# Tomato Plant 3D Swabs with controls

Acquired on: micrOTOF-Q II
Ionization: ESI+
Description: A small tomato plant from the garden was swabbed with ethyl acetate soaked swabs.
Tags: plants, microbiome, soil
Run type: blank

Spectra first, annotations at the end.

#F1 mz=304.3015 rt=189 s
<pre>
304.300[100] <precursor>
212.239[40] <C14H30N+>
213.241[6]
223.877[5]
277.908[4]
</pre>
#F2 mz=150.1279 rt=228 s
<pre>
150.128[100] <precursor>
135.104[43]
134.096[11] <C9H12N+>
136.108[8]
121.087[2]
120.079[2]
122.099[1]
</pre>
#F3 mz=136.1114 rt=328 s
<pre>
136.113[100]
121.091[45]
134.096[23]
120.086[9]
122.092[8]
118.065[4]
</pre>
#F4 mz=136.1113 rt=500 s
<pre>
136.112[100] <precursor>
121.089[42]
120.081[12] <C8H10N+>
119.897[4]
122.089[3]
134.098[3]
</pre>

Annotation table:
F1 (304.3015): Ion formula C21H38N+; adduct and structure open. Class: Benzene and substituted derivatives. (p = 0.92)
F2 (150.1279): Ion formula C10H16N+; adduct and structure open. Class: Pyridines and derivatives. (p = 1.00)
F3 (136.1114): Ion formula C9H14N+; adduct and structure open. (p = 0.92)
F4 (136.1113): Ion formula C9H14N+; adduct and structure open. (p = 0.92)
